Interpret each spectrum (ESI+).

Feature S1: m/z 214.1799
strong (>30%): 214.180 [C12H24NO2+ precursor] 81.070 [C6H9+] 147.117 [C11H15+ (CH9NO2 lost)]
medium (5-30%): 182.154 [C11H20NO+ (CH4O lost)] 95.086 [C7H11+] 119.086 [C9H11+ (C3H13NO2 lost)] 150.014 197.153 [C12H21O2+ (NH3 lost)] 121.101 [C9H13+ (C3H11NO2 lost)] 105.070 [C8H9+]
Call: Ion C12H24NO2+, likely [M+H]+ of C12H23NO2; structure open. Retention time: 7.7 min.

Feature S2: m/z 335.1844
strong (>30%): 335.184 [C19H27O5+ precursor] 317.175 [C19H25O4+ (H2O lost)]
medium (5-30%): 271.170 [C18H23O2+ (CH2O2 + H2O lost)] 159.117 [C12H15+] 257.154 [C17H21O2+ (C2H6O3 lost)] 317.139 197.132 [C15H17+] 121.101 [C9H13+] 157.102 [C12H13+] 93.070 [C7H9+]
Call: Ion formula C19H27O5+; adduct and structure open. Retention time: 7.2 min.

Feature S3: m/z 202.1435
strong (>30%): 170.118 [C9H16NO2+ (CH4O lost)] 125.096 [C8H13O+ (C2H7NO2 lost)] 97.101 [C7H13+] 107.086 [C8H11+ (C2H9NO3 lost)]
medium (5-30%): 135.080 [C9H11O+ (CH9NO2 lost)] 153.091 [C9H13O2+ (CH7NO lost)] 142.123 [C8H16NO+ (C2H4O2 lost)] 171.121 83.086 [C6H11+] 124.112 [C8H14N+ (C2H6O3 lost)]
Call: Ion C10H20NO3+, likely [M+H]+ of C10H19NO3; structure open. Likely class: Fatty Acyls. Retention time: 5.6 min.
Possible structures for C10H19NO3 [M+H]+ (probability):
  methyl 9-amino-9-oxononanoate, COC(=O)CCCCCCCC(N)=O (0.42)
  10-amino-10-oxodecanoic acid, NC(=O)CCCCCCCCC(=O)O (0.03)
  8-amino-3,6-dimethyl-8-oxooctanoic acid, CC(CCC(C)CC(=O)O)CC(N)=O (0.03)
  something else (0.52)

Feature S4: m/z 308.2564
strong (>30%): 308.258 [C19H34NO2+ precursor] 240.196 [C14H26NO2+ (C5H8 lost)] 104.071 [C4H10NO2+] 116.071 [C5H10NO2+] 170.117 [C9H16NO2+] 172.134 [C9H18NO2+] 238.181 [C14H24NO2+ (C5H10 lost)]
medium (5-30%): 184.133 [C10H18NO2+] 241.199 98.060 [C5H8NO+]
Call: Ion formula C19H34NO2+; adduct and structure open. Retention time: 7.0 min.

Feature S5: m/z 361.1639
strong (>30%): 361.164 [C20H25O6+ precursor]
medium (5-30%): 343.155 [C20H23O5+ (H2O lost)] 297.149 [C19H21O3+ (CH2O2 + H2O lost)] 315.159 [C19H23O4+ (CH2O2 lost)] 255.138 [C17H19O2+] 344.155 171.117 [C13H15+] 343.117 321.133 [C17H21O6+ (C3H4 lost)] 147.080 [C10H11O+]
Call: Ion formula C20H25O6+; adduct and structure open. Retention time: 5.6 min.

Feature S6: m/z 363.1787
strong (>30%): 363.180 [C20H27O6+ precursor] 345.171 [C20H25O5+ (H2O lost)]
medium (5-30%): 299.164 [C19H23O3+ (CH2O2 + H2O lost)] 346.168 327.160 [C20H23O4+ (2 H2O lost)] 347.149 [C19H23O6+ (CH4 lost)] 81.070 [C6H9+] 317.174 [C19H25O4+ (CH2O2 lost)] 157.102 [C12H13+] 329.138 [C19H21O5+ (CH6O lost)]
Call: Ion C20H27O6+, likely [M+H]+ of C20H26O6; structure open. Retention time: 6.3 min.

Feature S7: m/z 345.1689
strong (>30%): 345.168 [C20H25O5+ precursor]
medium (5-30%): 327.158 [C20H23O4+ (H2O lost)] 83.049 [C5H7O+] 299.163 [C19H23O3+ (CH2O2 lost)]
weak (<5%): 281.155 [C19H21O2+ (CH2O2 + H2O lost)] 327.195 171.117 [C13H15+] 165.091 [C10H13O2+] 173.097 [C12H13O+] 199.134 [C11H19O3+]
Call: Ion formula C20H25O5+; adduct and structure open. Retention time: 6.7 min.

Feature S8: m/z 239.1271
strong (>30%): 105.034 [C7H5O+] 163.075 [C10H11O2+ (C3H8O2 lost)]
medium (5-30%): 216.012 198.001 216.968 239.127 [C13H19O4+ precursor] 179.107 [C11H15O2+ (C2H4O2 lost)] 164.080 107.085 [C8H11+] 181.086 [C10H13O3+ (C3H6O lost)]
Call: Ion C13H19O4+, likely [M+H]+ of C13H18O4; structure open. Retention time: 7.5 min.
Possible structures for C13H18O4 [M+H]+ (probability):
  1-(2-hydroxypropoxy)propan-2-yl benzoate, CC(O)COCC(C)OC(=O)c1ccccc1 (0.14)
  (2,4-dihydroxy-3-methylpentyl) benzoate, CC(O)C(C)C(O)COC(=O)c1ccccc1 (0.04)
  something else (0.82)

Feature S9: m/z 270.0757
strong (>30%): 270.076 [C15H12NO4+ precursor] 238.050 [C14H8NO3+ (CH4O lost)]
medium (5-30%): 210.056 [C13H8NO2+ (C2H4O2 lost)] 254.211 239.053
weak (<5%): 183.117 95.085 211.059 187.111 194.059 [C13H8NO+ (C2H4O3 lost)]
Call: Ion C15H12NO4+, likely [M+H]+ of C15H11NO4; structure open. Retention time: 7.4 min.
Possible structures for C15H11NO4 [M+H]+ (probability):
  COC(=O)c1cccc2oc(-c3ccccc3O)nc12 (0.22)
  Mycemycin A, COC(=O)c1cccc2c1NC(=O)c1ccccc1O2 (0.03)
  something else (0.75)

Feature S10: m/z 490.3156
strong (>30%): 110.096 [C7H12N+] 490.315 [C28H44NO6+ precursor] 472.305 [C28H42NO5+ (H2O lost)]
medium (5-30%): 473.309 95.049 [C6H7O+] 93.070 [C7H9+] 455.204 79.055 [C6H7+] 416.319 135.081 [C9H11O+]
Call: Ion formula C28H44NO6+; adduct and structure open. Retention time: 7.0 min.
Possible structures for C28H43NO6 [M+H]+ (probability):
  Borrelidin, CC1CC(C)CC(C)C(O)C(C#N)=CC=CCC(C2CCCC2C(=O)O)OC(=O)CC(O)C(C)C1 (0.14)
  something else (0.86)

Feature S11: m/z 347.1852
strong (>30%): 347.185 [C20H27O5+ precursor]
medium (5-30%): 301.143 [C18H21O4+ (C2H6O lost)] 329.176 [C20H25O4+ (H2O lost)] 329.138 105.070 [C8H9+] 301.179 [C19H25O3+ (CH2O2 lost)] 169.101 [C13H13+] 255.139 [C17H19O2+ (C3H8O3 lost)] 157.102 [C12H13+] 283.133 [C18H19O3+ (C2H8O2 lost)]
Call: Ion formula C20H27O5+; adduct and structure open. Retention time: 6.1 min.

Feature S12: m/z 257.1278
strong (>30%): 257.129 [C15H17N2O2+ precursor] 242.104 [C14H14N2O2+•] 234.951 229.134 [C14H17N2O+ (CO lost)] 228.089 [C13H12N2O2+•] 229.097 [C13H13N2O2+ (C2H4 lost)]
medium (5-30%): 140.068 212.107 [C14H14NO+ (CH3NO lost)] 235.092 243.109
Call: Ion formula C15H17N2O2+; adduct and structure open. Retention time: 7.3 min.

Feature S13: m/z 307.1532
strong (>30%): 307.152 [C17H23O5+ precursor] 289.142 [C17H21O4+ (H2O lost)]
medium (5-30%): 290.142 261.148 [C16H21O3+ (CH2O2 lost)] 133.101 [C10H13+] 109.065 [C7H9O+] 262.144 173.096 [C12H13O+] 159.117 [C12H15+] 289.108
Call: Ion formula C17H23O5+; adduct and structure open. Retention time: 5.8 min.

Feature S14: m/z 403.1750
strong (>30%): 403.174 [C22H27O7+ precursor]
medium (5-30%): 385.163 [C22H25O6+ (H2O lost)] 363.143 [C19H23O7+ (C3H4 lost)] 357.170 [C21H25O5+ (CH2O2 lost)] 157.101 [C12H13+] 107.085 [C8H11+] 93.070 [C7H9+] 386.164 371.148 [C21H23O6+ (CH4O lost)] 385.206
Call: Ion formula C22H27O7+; adduct and structure open. Retention time: 6.0 min.

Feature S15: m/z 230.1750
strong (>30%): 173.117 [C9H17O3+ (C3H7N lost)] 109.101 [C8H13+] 172.133 [C9H18NO2+ (C3H6O lost)] 155.107 [C9H15O2+ (C3H9NO lost)]
medium (5-30%): 174.121 110.105 119.086 [C9H11+] 137.096 [C9H13O+ (C3H11NO2 lost)] 95.086 [C7H11+] 156.110
Call: Ion formula C12H24NO3+; adduct and structure open. Retention time: 6.2 min.

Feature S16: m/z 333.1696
strong (>30%): 333.168 [C19H25O5+ precursor] 315.159 [C19H23O4+ (H2O lost)]
medium (5-30%): 287.164 [C18H23O3+ (CH2O2 lost)] 316.157 293.136 269.154 [C18H21O2+ (CH2O2 + H2O lost)] 121.101 [C9H13+] 145.101 [C11H13+] 288.162 105.070 [C8H9+]
Call: Ion formula C19H25O5+; adduct and structure open. Retention time: 6.1 min.

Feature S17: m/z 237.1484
strong (>30%): 237.149 [C14H21O3+ precursor]
medium (5-30%): 159.117 [C12H15+ (C2H6O3 lost)] 219.138 [C14H19O2+ (H2O lost)] 181.086 [C10H13O3+ (C4H8 lost)] 177.127 [C12H17O+ (C2H4O2 lost)] 213.924 163.075 [C10H11O2+ (C4H10O lost)] 121.065 [C8H9O+] 135.080 [C9H11O+]
weak (<5%): 109.065 [C7H9O+]
Call: Ion formula C14H21O3+; adduct and structure open. Retention time: 6.7 min.

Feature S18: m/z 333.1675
strong (>30%): 333.167 [C19H25O5+ precursor]
medium (5-30%): 315.159 [C19H23O4+ (H2O lost)] 287.164 [C18H23O3+ (CH2O2 lost)] 171.117 [C13H15+] 107.085 [C8H11+] 316.162 81.070 [C6H9+] 255.138 [C17H19O2+ (C2H6O3 lost)] 119.085 [C9H11+] 209.132 [C16H17+]
Call: Ion formula C19H25O5+; adduct and structure open. Retention time: 7.1 min.

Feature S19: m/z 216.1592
strong (>30%): 198.149 [C11H20NO2+ (H2O lost)]
medium (5-30%): 135.117 [C10H15+ (CH7NO3 lost)] 152.144 [C10H18N+ (CH2O2 + H2O lost)] 199.152 153.128 [C10H17O+ (CH5NO2 lost)] 107.086 [C8H11+] 170.154 [C10H20NO+ (CH2O2 lost)] 81.070 [C6H9+] 97.065 [C6H9O+] 93.070 [C7H9+]
Call: Ion C11H22NO3+, likely [M+H]+ of C11H21NO3; structure open. Retention time: 5.9 min.
Possible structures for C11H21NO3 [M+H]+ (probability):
  11-amino-11-oxoundecanoic acid, NC(=O)CCCCCCCCCC(=O)O (in silico) (0.19)
  11-amino-2-oxoundecanoic acid, NCCCCCCCCCC(=O)C(=O)O (0.03)
  something else (0.78)

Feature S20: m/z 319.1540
strong (>30%): 319.154 [C18H23O5+ precursor]
medium (5-30%): 301.143 [C18H21O4+ (H2O lost)] 273.148 [C17H21O3+ (CH2O2 lost)] 145.101 [C11H13+] 95.049 [C6H7O+] 302.142 119.085 [C9H11+] 173.096 [C12H13O+] 255.138 [C17H19O2+ (CH2O2 + H2O lost)] 157.101 [C12H13+]
Call: Ion formula C18H23O5+; adduct and structure open. Retention time: 5.7 min.

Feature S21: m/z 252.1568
strong (>30%): 252.157 [C12H23NNaO3+ precursor]
medium (5-30%): 175.111 [C12H15O+ (H8NNaO2 lost)] 235.133 107.086 [C8H11+] 179.107 [C11H15O2+ (CH8NNaO lost)] 81.070 [C6H9+] 210.951 221.118 151.076 [C9H11O2+] 147.081 [C10H11O+]
Call: Ion formula C12H23NNaO3+; adduct and structure open. This ion alone may not settle the call. Retention time: 6.6 min.

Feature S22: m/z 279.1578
strong (>30%): 279.157 [C16H23O4+ precursor] 109.101 [C8H13+] 233.154 [C15H21O2+ (CH2O2 lost)] 149.023 [C8H5O3+]
medium (5-30%): 261.148 [C16H21O3+ (H2O lost)] 159.117 [C12H15+] 217.123 [C14H17O2+ (C2H6O2 lost)] 119.086 [C9H11+] 107.086 [C8H11+] 93.070 [C7H9+]
Call: Ion formula C16H23O4+; adduct and structure open. Retention time: 6.8 min.

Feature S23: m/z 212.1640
strong (>30%): 212.164 [C12H22NO2+ precursor] 166.159 [C11H20N+ (CH2O2 lost)] 149.133 [C11H17+ (CH5NO2 lost)] 93.070 [C7H9+] 83.086 [C6H11+] 107.085 [C8H11+] 81.070 [C6H9+] 121.101 [C9H13+ (C3H9NO2 lost)] 145.043 88.953
Call: Ion formula C12H22NO2+; adduct and structure open. Retention time: 6.6 min.

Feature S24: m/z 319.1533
strong (>30%): 319.153 [C18H23O5+ precursor]
medium (5-30%): 301.143 [C18H21O4+ (H2O lost)] 273.149 [C17H21O3+ (CH2O2 lost)] 171.117 [C13H15+] 301.179 133.102 [C10H13+] 302.141 161.097 [C11H13O+] 145.101 [C11H13+] 255.138 [C17H19O2+ (CH2O2 + H2O lost)]
Call: Ion formula C18H23O5+; adduct and structure open. Retention time: 6.3 min.

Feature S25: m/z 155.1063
strong (>30%): 109.101 [C8H13+ (CH2O2 lost)] 81.070 [C6H9+ (C3H6O2 lost)] 113.964
medium (5-30%): 83.086 [C6H11+ (C3H4O2 lost)] 95.086 [C7H11+ (C2H4O2 lost)] 91.054 [C7H7+ (C2H8O2 lost)] 131.974 110.105 111.081 [C7H11O+ (C2H4O lost)] 90.948
Call: Ion C9H15O2+, likely [M+H]+ of C9H14O2; structure open. Retention time: 5.8 min.
Possible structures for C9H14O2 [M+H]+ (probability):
  3-ethyl-2-ethylidenepentanedial, CC=C(C=O)C(CC)CC=O (0.06)
  5,5-dimethyl-3-methylideneoxepan-2-one, C=C1CC(C)(C)CCOC1=O (0.03)
  3-methylidene-4-propan-2-yloxan-2-one, C=C1C(=O)OCCC1C(C)C (0.03)
  something else (0.88)

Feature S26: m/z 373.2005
strong (>30%): 373.201 [C22H29O5+ precursor]
medium (5-30%): 109.065 [C7H9O+] 259.956 327.196 [C21H27O3+ (CH2O2 lost)] 246.099 121.102 [C9H13+] 309.184 [C21H25O2+ (CH2O2 + H2O lost)] 313.178 [C20H25O3+ (C2H4O2 lost)] 204.130 187.113 [C13H15O+]
Call: Ion formula C22H29O5+; adduct and structure open. Retention time: 7.7 min.
Possible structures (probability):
  CC12CCC(=O)C=C1CCC1C2CCC2(C)C1CCC21OC(=O)OCC1=O as [M+H]+ (0.05)
  CC1CC2C3CCC4=CC(=O)CCC4(C)C3C(=O)CC2(C)C1C(=O)C(=O)O as [M+H]+ (0.05)
  Tashironin A, CC1=C(C(=O)OC23OCC4(C)C5(O)CCC(C)C5(CC(=O)C24C)C3O)CCC1 as [M+H-H2O]+ (0.04)
  something else (0.86)

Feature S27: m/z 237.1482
strong (>30%): 237.149 [C14H21O3+ precursor]
medium (5-30%): 159.117 [C12H15+ (C2H6O3 lost)] 119.086 [C9H11+] 219.138 [C14H19O2+ (H2O lost)] 181.086 [C10H13O3+ (C4H8 lost)] 177.127 [C12H17O+ (C2H4O2 lost)] 213.923 163.075 [C10H11O2+ (C4H10O lost)] 135.080 [C9H11O+] 133.101 [C10H13+]
Call: Ion formula C14H21O3+; adduct and structure open. Retention time: 6.2 min.

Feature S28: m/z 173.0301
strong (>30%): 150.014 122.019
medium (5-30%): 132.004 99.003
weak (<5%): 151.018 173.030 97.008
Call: Unknown. Retention time: 6.5 min.

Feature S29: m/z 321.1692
strong (>30%): 321.168 [C18H25O5+ precursor]
medium (5-30%): 303.159 [C18H23O4+ (H2O lost)] 275.163 [C17H23O3+ (CH2O2 lost)] 215.144 [C15H19O+] 285.148 [C18H21O3+ (2 H2O lost)] 123.081 [C8H11O+] 109.065 [C7H9O+] 173.133 [C13H17+] 145.102 [C11H13+] 121.101 [C9H13+]
Call: Ion formula C18H25O5+; adduct and structure open. Retention time: 7.6 min.

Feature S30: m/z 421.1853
strong (>30%): 421.183 [C22H29O8+ precursor]
medium (5-30%): 403.175 [C22H27O7+ (H2O lost)] 387.143 [C21H23O7+ (CH6O lost)] 269.153 [C18H21O2+] 157.102 [C12H13+] 159.081 [C11H11O+] 341.174 [C21H25O4+ (CH4O4 lost)] 387.182 311.165 [C20H23O3+] 341.138 [C20H21O5+ (C2H8O3 lost)]
Call: Ion C22H29O8+, likely [M+H]+ of C22H28O8; structure open. Retention time: 6.1 min.

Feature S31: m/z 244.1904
strong (>30%): 226.180 [C13H24NO2+ (H2O lost)]
medium (5-30%): 180.175 [C12H22N+ (CH2O2 + H2O lost)] 227.184 163.148 [C12H19+ (CH7NO3 lost)] 81.070 [C6H9+] 83.086 [C6H11+] 95.086 [C7H11+] 107.086 [C8H11+] 181.159 [C12H21O+ (CH5NO2 lost)] 198.185 [C12H24NO+ (CH2O2 lost)]
Call: Ion C13H26NO3+, likely [M+H]+ of C13H25NO3; structure open. Likely class: Fatty Acyls. Retention time: 7.4 min.
Possible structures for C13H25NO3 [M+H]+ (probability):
  13-amino-13-oxotridecanoic acid, NC(=O)CCCCCCCCCCCC(=O)O (in silico) (0.21)
  something else (0.79)

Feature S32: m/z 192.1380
strong (>30%): 119.049 [C8H7O+ (C4H11N lost)] 192.138 [C12H18NO+ precursor]
medium (5-30%): 120.052 100.076 [C5H10NO+ (C7H8 lost)]
weak (<5%): 91.054 109.065 128.019 133.065
Call: Ion formula C12H18NO+; adduct and structure open. Likely class: Benzene and substituted derivatives. Retention time: 7.7 min.

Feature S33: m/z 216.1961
strong (>30%): 163.148 [C12H19+ (2 H2O + NH3 lost)] 83.086 [C6H11+] 181.159 [C12H21O+ (H2O + NH3 lost)] 97.101 [C7H13+] 81.070 [C6H9+] 107.086 [C8H11+]
medium (5-30%): 121.101 [C9H13+ (C3H13NO2 lost)] 95.086 [C7H11+] 198.185 [C12H24NO+ (H2O lost)] 97.065 [C6H9O+]
Call: Ion formula C12H26NO2+; adduct and structure open. Retention time: 6.8 min.

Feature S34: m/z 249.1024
strong (>30%): 249.102 [C16H13N2O+ precursor] 232.076 [C16H10NO+ (NH3 lost)] 182.097 [C13H12N+ (C3HNO lost)]
medium (5-30%): 105.034 [C7H5O+] 233.079 184.970 207.081 [C15H11O+ (CH2N2 lost)] 204.081 [C15H10N+ (CH3NO lost)] 226.954 95.049 [C6H7O+]
Call: Ion C16H13N2O+, likely [M+H]+ of C16H12N2O; structure open. Retention time: 7.7 min.
Possible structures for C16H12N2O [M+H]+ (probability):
  2-cyano-3,3-diphenylprop-2-enamide, N#CC(C(N)=O)=C(c1ccccc1)c1ccccc1 (0.51)
  5-imino-3,4-diphenylpyrrol-2-one, N=C1NC(=O)C(c2ccccc2)=C1c1ccccc1 (0.03)
  something else (0.46)

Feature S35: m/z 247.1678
strong (>30%): 124.087 [C6H10N3+]
medium (5-30%): 218.154 175.001 125.091
weak (<5%): 247.168 [C12H19N6+ precursor] 162.091 243.100 148.087 165.113 206.155
Call: Ion formula C12H19N6+; adduct and structure open. Retention time: 6.8 min.

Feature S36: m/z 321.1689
strong (>30%): 321.168 [C18H25O5+ precursor] 303.159 [C18H23O4+ (H2O lost)]
medium (5-30%): 257.155 [C17H21O2+ (CH2O2 + H2O lost)] 157.102 [C12H13+] 303.123 285.148 [C18H21O3+ (2 H2O lost)] 304.191 275.164 [C17H23O3+ (CH2O2 lost)] 159.117 [C12H15+] 215.144 [C15H19O+]
Call: Ion formula C18H25O5+; adduct and structure open. Possibly formed in the source. Retention time: 5.6 min.

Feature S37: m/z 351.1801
strong (>30%): 351.178 [C19H27O6+ precursor] 335.148 [C18H23O6+ (CH4 lost)] 315.158 [C19H23O4+ (2 H2O lost)] 333.170 [C19H25O5+ (H2O lost)] 287.164 [C18H23O3+ (CH2O2 + H2O lost)]
medium (5-30%): 145.101 [C11H13+] 317.139 [C18H21O5+ (CH6O lost)] 289.143 [C17H21O4+ (C2H6O2 lost)] 187.111 [C13H15O+] 157.102 [C12H13+]
Call: Ion C19H27O6+, likely [M+H]+ of C19H26O6; structure open. Retention time: 6.6 min.

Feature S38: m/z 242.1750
strong (>30%): 161.133 [C12H17+ (CH7NO3 lost)] 179.143 [C12H19O+ (CH5NO2 lost)] 189.127 [C13H17O+ (2 H2O + NH3 lost)] 95.086 [C7H11+] 207.138 [C13H19O2+ (H2O + NH3 lost)]
medium (5-30%): 81.070 [C6H9+] 242.173 [C13H24NO3+ precursor] 171.117 [C13H15+ (H9NO3 lost)] 123.080 [C8H11O+] 119.086 [C9H11+]
Call: Ion formula C13H24NO3+; adduct and structure open. Retention time: 6.5 min.

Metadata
Source given for the study: environmental samples
Mass spectrometer: Q Exactive
Preparation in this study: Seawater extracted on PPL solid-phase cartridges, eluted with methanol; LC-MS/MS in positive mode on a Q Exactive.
Extract: PPL solid-phase extraction
Method: positive mode
Material: seawater dissolved organic matter
Study: Marine DOM Hawaii K-Bay Survey
Keywords: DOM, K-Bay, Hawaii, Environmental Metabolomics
